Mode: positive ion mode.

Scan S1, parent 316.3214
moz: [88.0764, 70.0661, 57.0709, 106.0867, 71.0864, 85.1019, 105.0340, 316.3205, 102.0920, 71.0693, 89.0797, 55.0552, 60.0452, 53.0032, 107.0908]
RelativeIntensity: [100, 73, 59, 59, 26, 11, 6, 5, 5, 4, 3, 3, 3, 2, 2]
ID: Ion formula C19H42NO2+; adduct and structure open. Estimated probability 1.00. RT = 8.4 min.
Peak formulas, by exact mass: 316.3205 = precursor; 85.1019 = C6H13+; 71.0864 = C5H11+; 57.0709 = C4H9+

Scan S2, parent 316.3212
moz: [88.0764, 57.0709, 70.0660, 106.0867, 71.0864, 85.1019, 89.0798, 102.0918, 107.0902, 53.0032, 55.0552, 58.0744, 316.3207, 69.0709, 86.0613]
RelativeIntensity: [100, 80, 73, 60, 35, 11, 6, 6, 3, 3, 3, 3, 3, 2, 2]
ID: Ion formula C19H42NO2+; adduct and structure open. Estimated probability 1.00. RT = 8.1 min.
Peak formulas, by exact mass: 316.3207 = precursor; 85.1019 = C6H13+; 71.0864 = C5H11+; 57.0709 = C4H9+

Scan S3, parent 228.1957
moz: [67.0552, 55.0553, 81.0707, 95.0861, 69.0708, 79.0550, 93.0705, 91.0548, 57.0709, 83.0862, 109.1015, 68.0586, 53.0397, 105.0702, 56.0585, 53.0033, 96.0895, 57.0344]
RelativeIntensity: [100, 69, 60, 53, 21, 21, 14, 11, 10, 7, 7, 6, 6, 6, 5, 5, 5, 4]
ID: Ion formula C13H26NO2+; adduct and structure open. Estimated probability 1.00. RT = 7.4 min.
Peak formulas, by exact mass: 109.1015 = C8H13+; 105.0702 = C8H9+; 95.0861 = C7H11+; 93.0705 = C7H9+; 91.0548 = C7H7+; 83.0862 = C6H11+; 81.0707 = C6H9+; 79.0550 = C6H7+; 69.0708 = C5H9+; 67.0552 = C5H7+; 57.0709 = C4H9+; 55.0553 = C4H7+; 53.0397 = C4H5+; 53.0033 = C3HO+

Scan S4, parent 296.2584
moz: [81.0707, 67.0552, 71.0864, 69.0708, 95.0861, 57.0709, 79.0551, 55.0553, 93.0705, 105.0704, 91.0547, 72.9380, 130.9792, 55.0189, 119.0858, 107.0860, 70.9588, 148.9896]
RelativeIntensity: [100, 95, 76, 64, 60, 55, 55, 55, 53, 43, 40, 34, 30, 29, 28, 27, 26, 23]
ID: Ion formula C18H34NO2+; adduct and structure open. Estimated probability 0.99. RT = 9.6 min.
Peak formulas, by exact mass: 119.0858 = C9H11+; 107.0860 = C8H11+; 105.0704 = C8H9+; 95.0861 = C7H11+; 93.0705 = C7H9+; 91.0547 = C7H7+; 81.0707 = C6H9+; 79.0551 = C6H7+; 71.0864 = C5H11+; 69.0708 = C5H9+; 67.0552 = C5H7+; 57.0709 = C4H9+; 55.0553 = C4H7+; 55.0189 = C3H3O+

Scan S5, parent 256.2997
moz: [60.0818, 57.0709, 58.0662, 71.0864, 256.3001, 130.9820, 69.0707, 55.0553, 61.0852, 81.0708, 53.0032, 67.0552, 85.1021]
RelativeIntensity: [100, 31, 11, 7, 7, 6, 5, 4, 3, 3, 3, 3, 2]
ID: [M]+ of C17H38N: Trimethyltetradecylammonium, CCCCCCCCCCCCCC[N+](C)(C)C, or an isomer much like it. Likely class: Organonitrogen compounds. Estimated probability 0.93. RT = 8.1 min.
Possible structures for C17H38N [M]+ (probability): Trimethyltetradecylammonium, CCCCCCCCCCCCCC[N+](C)(C)C (0.93); other (0.07)
Peak formulas, by exact mass: 256.3001 = precursor; 71.0864 = C5H11+; 69.0707 = C5H9+; 60.0818 = C3H10N+; 58.0662 = C3H8N+; 57.0709 = C4H9+

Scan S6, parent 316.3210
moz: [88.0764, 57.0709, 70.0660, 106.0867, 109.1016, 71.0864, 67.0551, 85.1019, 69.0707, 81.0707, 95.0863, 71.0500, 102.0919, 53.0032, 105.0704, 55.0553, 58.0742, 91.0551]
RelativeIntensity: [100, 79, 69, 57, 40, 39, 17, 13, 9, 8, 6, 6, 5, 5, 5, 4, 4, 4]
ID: Ion formula C19H42NO2+; adduct and structure open. Estimated probability 1.00. RT = 7.8 min.
Peak formulas, by exact mass: 109.1016 = C8H13+; 95.0863 = C7H11+; 85.1019 = C6H13+; 81.0707 = C6H9+; 71.0864 = C5H11+; 71.0500 = C4H7O+; 69.0707 = C5H9+; 67.0551 = C5H7+; 57.0709 = C4H9+; 55.0553 = C4H7+

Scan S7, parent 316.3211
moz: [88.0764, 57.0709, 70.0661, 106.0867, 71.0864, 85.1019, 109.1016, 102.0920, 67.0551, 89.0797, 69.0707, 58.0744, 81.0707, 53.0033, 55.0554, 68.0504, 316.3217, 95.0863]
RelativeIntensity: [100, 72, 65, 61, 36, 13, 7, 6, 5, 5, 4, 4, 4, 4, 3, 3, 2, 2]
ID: Ion formula C19H42NO2+; adduct and structure open. Estimated probability 1.00. RT = 7.9 min.
Peak formulas, by exact mass: 316.3217 = precursor; 109.1016 = C8H13+; 85.1019 = C6H13+; 71.0864 = C5H11+; 69.0707 = C5H9+; 67.0551 = C5H7+; 57.0709 = C4H9+

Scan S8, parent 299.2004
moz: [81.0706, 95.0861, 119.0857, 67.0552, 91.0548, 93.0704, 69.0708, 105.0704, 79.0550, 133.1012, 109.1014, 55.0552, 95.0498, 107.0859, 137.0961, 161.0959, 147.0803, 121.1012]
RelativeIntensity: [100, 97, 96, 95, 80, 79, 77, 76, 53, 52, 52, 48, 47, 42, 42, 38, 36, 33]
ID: Ion formula C20H27O2+; adduct and structure open. Estimated probability 1.00. RT = 9.0 min.
Possible structures for C20H28O3 [M+H-H2O]+ (probability): Cafestol, CC12CCc3occc3C1CCC13CC(CCC12)C(O)(CO)C3 (0.15); other (0.85)
Peak formulas, by exact mass: 147.0803 = C10H11O+; 137.0961 = C9H13O+; 133.1012 = C10H13+; 121.1012 = C9H13+; 119.0857 = C9H11+; 109.1014 = C8H13+; 107.0859 = C8H11+; 105.0704 = C8H9+; 95.0861 = C7H11+; 95.0498 = C6H7O+; 93.0704 = C7H9+; 91.0548 = C7H7+; 81.0706 = C6H9+; 79.0550 = C6H7+; 69.0708 = C5H9+; 67.0552 = C5H7+; 55.0552 = C4H7+

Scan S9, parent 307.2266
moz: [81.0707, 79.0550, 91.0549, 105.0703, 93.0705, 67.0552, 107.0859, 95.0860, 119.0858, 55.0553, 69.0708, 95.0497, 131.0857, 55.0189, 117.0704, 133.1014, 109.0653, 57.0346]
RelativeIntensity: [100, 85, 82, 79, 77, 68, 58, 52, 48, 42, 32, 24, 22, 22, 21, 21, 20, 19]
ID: Ion formula C19H31O3+; adduct and structure open. Estimated probability 1.00. RT = 9.4 min.
Peak formulas, by exact mass: 133.1014 = C10H13+; 131.0857 = C10H11+; 119.0858 = C9H11+; 117.0704 = C9H9+; 109.0653 = C7H9O+; 107.0859 = C8H11+; 105.0703 = C8H9+; 95.0860 = C7H11+; 95.0497 = C6H7O+; 93.0705 = C7H9+; 91.0549 = C7H7+; 81.0707 = C6H9+; 79.0550 = C6H7+; 69.0708 = C5H9+; 67.0552 = C5H7+; 57.0346 = C3H5O+; 55.0553 = C4H7+; 55.0189 = C3H3O+

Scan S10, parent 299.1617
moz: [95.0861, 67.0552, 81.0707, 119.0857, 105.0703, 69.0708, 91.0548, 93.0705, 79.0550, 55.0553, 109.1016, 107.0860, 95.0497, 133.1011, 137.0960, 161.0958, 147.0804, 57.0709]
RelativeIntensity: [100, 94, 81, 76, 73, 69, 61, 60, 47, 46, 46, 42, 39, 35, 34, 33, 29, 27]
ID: Ion formula C17H24NaO3+; adduct and structure open. This ion alone may not settle the call. Estimated probability 0.92. RT = 9.1 min.
Peak formulas, by exact mass: 147.0804 = C10H11O+; 137.0960 = C9H13O+; 133.1011 = C10H13+; 119.0857 = C9H11+; 109.1016 = C8H13+; 107.0860 = C8H11+; 105.0703 = C8H9+; 95.0861 = C7H11+; 95.0497 = C6H7O+; 93.0705 = C7H9+; 91.0548 = C7H7+; 81.0707 = C6H9+; 79.0550 = C6H7+; 69.0708 = C5H9+; 67.0552 = C5H7+; 57.0709 = C4H9+; 55.0553 = C4H7+

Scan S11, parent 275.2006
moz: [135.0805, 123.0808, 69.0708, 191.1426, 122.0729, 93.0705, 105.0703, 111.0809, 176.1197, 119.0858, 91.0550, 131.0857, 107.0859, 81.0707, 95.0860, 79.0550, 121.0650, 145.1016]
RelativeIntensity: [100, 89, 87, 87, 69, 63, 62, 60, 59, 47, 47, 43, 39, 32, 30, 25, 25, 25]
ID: Ion formula C18H27O2+; adduct and structure open. Estimated probability 1.00. RT = 9.8 min.
Peak formulas, by exact mass: 176.1197 = C12H16O+•; 145.1016 = C11H13+; 135.0805 = C9H11O+; 131.0857 = C10H11+; 123.0808 = C8H11O+; 122.0729 = C8H10O+•; 121.0650 = C8H9O+; 119.0858 = C9H11+; 111.0809 = C7H11O+; 107.0859 = C8H11+; 105.0703 = C8H9+; 95.0860 = C7H11+; 93.0705 = C7H9+; 91.0550 = C7H7+; 81.0707 = C6H9+; 79.0550 = C6H7+; 69.0708 = C5H9+

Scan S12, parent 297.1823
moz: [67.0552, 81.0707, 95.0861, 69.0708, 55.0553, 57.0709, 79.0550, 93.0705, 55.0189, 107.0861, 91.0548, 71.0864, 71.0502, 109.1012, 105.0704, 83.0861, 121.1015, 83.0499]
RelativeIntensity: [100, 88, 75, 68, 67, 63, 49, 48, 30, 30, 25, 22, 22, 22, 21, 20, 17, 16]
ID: Ion formula C18H26NaO2+; adduct and structure open. This ion alone may not settle the call. Estimated probability 0.97. RT = 9.9 min.
Peak formulas, by exact mass: 121.1015 = C9H13+; 109.1012 = C8H13+; 107.0861 = C8H11+; 105.0704 = C8H9+; 95.0861 = C7H11+; 93.0705 = C7H9+; 91.0548 = C7H7+; 83.0861 = C6H11+; 83.0499 = C5H7O+; 81.0707 = C6H9+; 79.0550 = C6H7+; 71.0864 = C5H11+; 71.0502 = C4H7O+; 69.0708 = C5H9+; 67.0552 = C5H7+; 57.0709 = C4H9+; 55.0553 = C4H7+; 55.0189 = C3H3O+

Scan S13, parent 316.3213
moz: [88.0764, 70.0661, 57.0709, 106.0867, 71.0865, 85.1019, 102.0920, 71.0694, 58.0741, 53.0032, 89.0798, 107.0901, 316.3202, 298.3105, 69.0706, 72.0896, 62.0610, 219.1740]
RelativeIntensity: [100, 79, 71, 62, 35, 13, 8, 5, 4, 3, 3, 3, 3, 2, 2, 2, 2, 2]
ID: Ion formula C19H42NO2+; adduct and structure open. Estimated probability 1.00. RT = 8.3 min.
Peak formulas, by exact mass: 316.3202 = precursor; 85.1019 = C6H13+; 71.0865 = C5H11+; 57.0709 = C4H9+

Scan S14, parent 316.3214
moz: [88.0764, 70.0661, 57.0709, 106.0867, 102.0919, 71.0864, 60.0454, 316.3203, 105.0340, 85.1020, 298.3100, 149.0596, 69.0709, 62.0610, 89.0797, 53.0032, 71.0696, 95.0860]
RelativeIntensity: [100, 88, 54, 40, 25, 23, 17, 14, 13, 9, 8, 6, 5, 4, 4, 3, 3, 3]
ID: Ion formula C19H42NO2+; adduct and structure open. Estimated probability 1.00. RT = 8.6 min.
Peak formulas, by exact mass: 316.3203 = precursor; 85.1020 = C6H13+; 71.0864 = C5H11+; 69.0709 = C5H9+; 57.0709 = C4H9+

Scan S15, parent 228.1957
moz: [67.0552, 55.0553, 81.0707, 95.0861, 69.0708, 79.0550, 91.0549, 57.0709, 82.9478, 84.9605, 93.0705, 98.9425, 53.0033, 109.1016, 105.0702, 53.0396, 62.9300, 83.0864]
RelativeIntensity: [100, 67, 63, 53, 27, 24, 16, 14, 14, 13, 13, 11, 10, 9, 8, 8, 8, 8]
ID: Ion formula C13H26NO2+; adduct and structure open. Estimated probability 1.00. RT = 7.2 min.
Peak formulas, by exact mass: 109.1016 = C8H13+; 105.0702 = C8H9+; 95.0861 = C7H11+; 93.0705 = C7H9+; 91.0549 = C7H7+; 83.0864 = C6H11+; 81.0707 = C6H9+; 79.0550 = C6H7+; 69.0708 = C5H9+; 67.0552 = C5H7+; 57.0709 = C4H9+; 55.0553 = C4H7+; 53.0396 = C4H5+; 53.0033 = C3HO+

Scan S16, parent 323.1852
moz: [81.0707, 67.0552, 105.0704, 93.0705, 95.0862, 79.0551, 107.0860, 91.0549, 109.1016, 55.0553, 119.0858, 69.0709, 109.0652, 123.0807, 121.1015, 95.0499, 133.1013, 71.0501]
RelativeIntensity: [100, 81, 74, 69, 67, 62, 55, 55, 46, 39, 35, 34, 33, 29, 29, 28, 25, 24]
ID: Ion formula C18H27O5+; adduct and structure open. Estimated probability 0.98. RT = 7.8 min.
Possible structures for C18H26O5 [M+H]+ (probability): C=C(C)C(=O)OC1CC2OC1CC2CCCCC1COC(=O)C1 (0.08); C=C(C)C(=O)OC1CC2CC(CCCCC3COC(=O)C3)C1O2 (0.04); other (0.88)
Peak formulas, by exact mass: 133.1013 = C10H13+; 123.0807 = C8H11O+; 121.1015 = C9H13+; 119.0858 = C9H11+; 109.1016 = C8H13+; 109.0652 = C7H9O+; 107.0860 = C8H11+; 105.0704 = C8H9+; 95.0862 = C7H11+; 95.0499 = C6H7O+; 93.0705 = C7H9+; 91.0549 = C7H7+; 81.0707 = C6H9+; 79.0551 = C6H7+; 71.0501 = C4H7O+; 69.0709 = C5H9+; 67.0552 = C5H7+; 55.0553 = C4H7+

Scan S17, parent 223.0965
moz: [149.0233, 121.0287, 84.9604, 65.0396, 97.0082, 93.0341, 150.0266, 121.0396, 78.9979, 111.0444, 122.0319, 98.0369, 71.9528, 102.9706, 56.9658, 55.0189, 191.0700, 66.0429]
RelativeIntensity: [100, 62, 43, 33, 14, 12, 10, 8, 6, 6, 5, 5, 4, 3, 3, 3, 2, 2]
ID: Likely formula C12H14O4 ([M+H]+, ion C12H15O4+). Estimated probability 1.00. RT = 7.3 min.
Peak formulas, by exact mass: 149.0233 = C8H5O3+ (C4H10O lost); 121.0287 = C7H5O2+; 111.0444 = C6H7O2+; 93.0341 = C6H5O+; 65.0396 = C5H5+

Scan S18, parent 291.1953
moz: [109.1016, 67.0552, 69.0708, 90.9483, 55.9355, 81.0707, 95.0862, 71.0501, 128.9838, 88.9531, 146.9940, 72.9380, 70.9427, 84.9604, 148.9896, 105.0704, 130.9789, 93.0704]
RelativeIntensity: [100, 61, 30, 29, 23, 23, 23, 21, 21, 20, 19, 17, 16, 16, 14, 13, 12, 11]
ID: Ion formula C18H27O3+; adduct and structure open. Estimated probability 0.98. RT = 6.9 min.
Peak formulas, by exact mass: 109.1016 = C8H13+; 105.0704 = C8H9+; 95.0862 = C7H11+; 93.0704 = C7H9+; 81.0707 = C6H9+; 71.0501 = C4H7O+; 69.0708 = C5H9+; 67.0552 = C5H7+

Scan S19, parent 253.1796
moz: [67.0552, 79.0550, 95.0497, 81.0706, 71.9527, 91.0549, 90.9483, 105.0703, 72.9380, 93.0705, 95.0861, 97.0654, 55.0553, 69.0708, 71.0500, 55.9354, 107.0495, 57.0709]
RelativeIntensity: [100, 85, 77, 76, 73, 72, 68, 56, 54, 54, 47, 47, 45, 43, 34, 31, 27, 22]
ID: Likely formula C15H24O3 ([M+H]+, ion C15H25O3+). Estimated probability 0.91. RT = 8.9 min.
Peak formulas, by exact mass: 107.0495 = C7H7O+; 105.0703 = C8H9+; 97.0654 = C6H9O+; 95.0861 = C7H11+; 95.0497 = C6H7O+; 93.0705 = C7H9+; 91.0549 = C7H7+; 81.0706 = C6H9+; 79.0550 = C6H7+; 71.0500 = C4H7O+; 69.0708 = C5H9+; 67.0552 = C5H7+; 57.0709 = C4H9+; 55.0553 = C4H7+

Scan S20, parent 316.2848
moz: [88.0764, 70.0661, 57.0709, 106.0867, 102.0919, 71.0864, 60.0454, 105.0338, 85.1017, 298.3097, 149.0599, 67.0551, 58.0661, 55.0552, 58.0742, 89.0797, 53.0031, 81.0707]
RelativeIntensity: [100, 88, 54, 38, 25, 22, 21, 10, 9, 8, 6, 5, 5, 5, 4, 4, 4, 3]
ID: Ion formula C18H38NO3+; adduct and structure open. Estimated probability 1.00. RT = 8.6 min.
Possible structures for C18H37NO3 [M+H]+ (probability): N,N-bis(2-hydroxyethyl)tetradecanamide, CCCCCCCCCCCCCC(=O)N(CCO)CCO (0.24); other (0.76)
Peak formulas, by exact mass: 106.0867 = C4H12NO2+; 102.0919 = C5H12NO+; 88.0764 = C4H10NO+; 85.1017 = C6H13+; 71.0864 = C5H11+; 70.0661 = C4H8N+; 67.0551 = C5H7+; 60.0454 = C2H6NO+; 58.0661 = C3H8N+; 57.0709 = C4H9+; 55.0552 = C4H7+

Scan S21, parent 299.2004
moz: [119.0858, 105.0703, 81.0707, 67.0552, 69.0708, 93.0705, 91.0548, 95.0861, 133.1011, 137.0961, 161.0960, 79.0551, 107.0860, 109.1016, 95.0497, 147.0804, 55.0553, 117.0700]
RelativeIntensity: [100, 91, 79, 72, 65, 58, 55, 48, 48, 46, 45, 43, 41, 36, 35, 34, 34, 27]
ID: Ion formula C20H27O2+; adduct and structure open. Estimated probability 0.99. RT = 8.9 min.
Possible structures for C20H26O2 [M+H]+ (probability): 4-oxoretinal, CC(C=CC=C(C)C=CC1=C(C)C(=O)CCC1(C)C)=CC=O (0.09); CC(C=CC=C(C)C=CC1=C(C)C(=O)CC(C)(C)C1)=CC=O (0.06); other (0.85)
Peak formulas, by exact mass: 161.0960 = C11H13O+; 147.0804 = C10H11O+; 137.0961 = C9H13O+; 133.1011 = C10H13+; 119.0858 = C9H11+; 117.0700 = C9H9+; 109.1016 = C8H13+; 107.0860 = C8H11+; 105.0703 = C8H9+; 95.0861 = C7H11+; 95.0497 = C6H7O+; 93.0705 = C7H9+; 91.0548 = C7H7+; 81.0707 = C6H9+; 79.0551 = C6H7+; 69.0708 = C5H9+; 67.0552 = C5H7+; 55.0553 = C4H7+

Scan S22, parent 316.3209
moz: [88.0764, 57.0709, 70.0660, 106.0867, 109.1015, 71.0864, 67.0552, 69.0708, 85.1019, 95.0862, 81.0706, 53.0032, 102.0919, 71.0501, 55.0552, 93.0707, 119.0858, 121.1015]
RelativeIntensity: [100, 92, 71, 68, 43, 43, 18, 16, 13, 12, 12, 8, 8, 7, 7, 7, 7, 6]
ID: Ion formula C19H42NO2+; adduct and structure open. Estimated probability 1.00. RT = 7.6 min.
Peak formulas, by exact mass: 121.1015 = C9H13+; 109.1015 = C8H13+; 95.0862 = C7H11+; 93.0707 = C7H9+; 85.1019 = C6H13+; 81.0706 = C6H9+; 71.0864 = C5H11+; 71.0501 = C4H7O+; 69.0708 = C5H9+; 67.0552 = C5H7+; 57.0709 = C4H9+; 55.0552 = C4H7+

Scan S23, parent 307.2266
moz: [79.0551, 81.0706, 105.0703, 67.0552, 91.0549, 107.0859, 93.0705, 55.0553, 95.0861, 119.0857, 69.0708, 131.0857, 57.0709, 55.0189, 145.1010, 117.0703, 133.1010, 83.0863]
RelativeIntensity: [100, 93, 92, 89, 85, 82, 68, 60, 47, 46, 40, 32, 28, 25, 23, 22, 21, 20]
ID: Ion formula C19H31O3+; adduct and structure open. Estimated probability 1.00. RT = 9.7 min.
Peak formulas, by exact mass: 133.1010 = C10H13+; 131.0857 = C10H11+; 119.0857 = C9H11+; 117.0703 = C9H9+; 107.0859 = C8H11+; 105.0703 = C8H9+; 95.0861 = C7H11+; 93.0705 = C7H9+; 91.0549 = C7H7+; 83.0863 = C6H11+; 81.0706 = C6H9+; 79.0551 = C6H7+; 69.0708 = C5H9+; 67.0552 = C5H7+; 57.0709 = C4H9+; 55.0553 = C4H7+; 55.0189 = C3H3O+

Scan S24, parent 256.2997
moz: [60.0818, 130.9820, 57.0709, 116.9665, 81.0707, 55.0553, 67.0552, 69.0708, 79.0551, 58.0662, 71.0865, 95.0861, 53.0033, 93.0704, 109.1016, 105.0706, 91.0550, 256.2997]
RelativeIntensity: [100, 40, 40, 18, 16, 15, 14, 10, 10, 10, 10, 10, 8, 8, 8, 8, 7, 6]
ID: Ion formula C17H38N+; adduct and structure open. Estimated probability 1.00. RT = 7.8 min.
Peak formulas, by exact mass: 256.2997 = precursor; 71.0865 = C5H11+; 69.0708 = C5H9+; 57.0709 = C4H9+; 55.0553 = C4H7+

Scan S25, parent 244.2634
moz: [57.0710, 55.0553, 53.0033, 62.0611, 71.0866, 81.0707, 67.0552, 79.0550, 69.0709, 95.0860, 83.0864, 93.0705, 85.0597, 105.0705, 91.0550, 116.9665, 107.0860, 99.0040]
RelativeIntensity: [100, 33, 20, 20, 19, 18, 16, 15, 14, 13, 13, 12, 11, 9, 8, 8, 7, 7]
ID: Likely formula C15H30O ([M+NH4]+, ion C15H34NO+). Estimated probability 0.94. RT = 7.6 min.
Peak formulas, by exact mass: 95.0860 = C7H11+; 83.0864 = C6H11+; 81.0707 = C6H9+; 71.0866 = C5H11+; 69.0709 = C5H9+; 67.0552 = C5H7+; 57.0710 = C4H9+; 55.0553 = C4H7+

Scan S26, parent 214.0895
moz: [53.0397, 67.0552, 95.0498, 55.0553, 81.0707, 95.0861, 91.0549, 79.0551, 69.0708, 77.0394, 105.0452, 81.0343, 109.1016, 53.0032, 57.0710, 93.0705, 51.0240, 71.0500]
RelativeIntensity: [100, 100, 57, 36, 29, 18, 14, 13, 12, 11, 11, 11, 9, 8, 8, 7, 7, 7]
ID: Ion formula C10H16NO2S+; adduct and structure open. Estimated probability 0.98. RT = 6.8 min.
Peak formulas, by exact mass: 109.1016 = C8H13+; 95.0861 = C7H11+; 95.0498 = C6H7O+; 93.0705 = C7H9+; 91.0549 = C7H7+; 81.0707 = C6H9+; 81.0343 = C5H5O+; 79.0551 = C6H7+; 77.0394 = C6H5+; 71.0500 = C4H7O+; 69.0708 = C5H9+; 67.0552 = C5H7+; 57.0710 = C4H9+; 55.0553 = C4H7+; 53.0397 = C4H5+; 53.0032 = C3HO+; 51.0240 = C4H3+

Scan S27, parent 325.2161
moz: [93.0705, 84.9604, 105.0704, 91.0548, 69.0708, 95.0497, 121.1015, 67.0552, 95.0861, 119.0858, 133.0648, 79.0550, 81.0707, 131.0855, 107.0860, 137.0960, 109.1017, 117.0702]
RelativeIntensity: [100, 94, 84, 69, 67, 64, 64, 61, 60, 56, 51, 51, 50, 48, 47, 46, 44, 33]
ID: Ion formula C22H29O2+; adduct and structure open. Estimated probability 0.99. RT = 9.6 min.
Peak formulas, by exact mass: 137.0960 = C9H13O+; 133.0648 = C9H9O+; 131.0855 = C10H11+; 121.1015 = C9H13+; 119.0858 = C9H11+; 117.0702 = C9H9+; 109.1017 = C8H13+; 107.0860 = C8H11+; 105.0704 = C8H9+; 95.0861 = C7H11+; 95.0497 = C6H7O+; 93.0705 = C7H9+; 91.0548 = C7H7+; 81.0707 = C6H9+; 79.0550 = C6H7+; 69.0708 = C5H9+; 67.0552 = C5H7+

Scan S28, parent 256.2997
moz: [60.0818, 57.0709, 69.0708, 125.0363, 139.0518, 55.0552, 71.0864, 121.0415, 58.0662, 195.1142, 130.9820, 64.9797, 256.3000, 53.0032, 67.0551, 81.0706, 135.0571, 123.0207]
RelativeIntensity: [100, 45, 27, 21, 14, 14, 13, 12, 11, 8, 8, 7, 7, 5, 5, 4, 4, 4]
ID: Ion formula C17H38N+; adduct and structure open. Estimated probability 1.00. RT = 8.2 min.
Peak formulas, by exact mass: 256.3000 = precursor; 71.0864 = C5H11+; 69.0708 = C5H9+; 57.0709 = C4H9+; 55.0552 = C4H7+

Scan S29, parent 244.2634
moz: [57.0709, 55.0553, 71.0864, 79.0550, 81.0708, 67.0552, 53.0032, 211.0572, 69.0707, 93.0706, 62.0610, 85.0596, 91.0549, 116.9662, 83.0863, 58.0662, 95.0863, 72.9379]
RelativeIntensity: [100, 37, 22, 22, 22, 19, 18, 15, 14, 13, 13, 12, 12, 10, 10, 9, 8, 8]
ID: Likely formula C15H30O ([M+NH4]+, ion C15H34NO+). Estimated probability 0.92. RT = 7.9 min.
Peak formulas, by exact mass: 95.0863 = C7H11+; 83.0863 = C6H11+; 81.0708 = C6H9+; 71.0864 = C5H11+; 69.0707 = C5H9+; 67.0552 = C5H7+; 57.0709 = C4H9+; 55.0553 = C4H7+

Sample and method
Organism: Desmonostoc muscorum
Mass spectrometer: Q Exactive Focus
Preparation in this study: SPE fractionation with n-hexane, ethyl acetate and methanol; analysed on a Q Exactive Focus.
Study design: Solid-phase extraction fractions of increasing polarity (n-hexane, ethyl acetate, methanol) from the cyanobacterium Desmonostoc muscorum LEGE 12446 were analysed by LC-MS/MS for natural products.
Material: cyanobacterial biomass extract
Method: Q Exactive Focus
Strain: LEGE 12446
Data set: Desmonostoc muscorum LEGE 12446
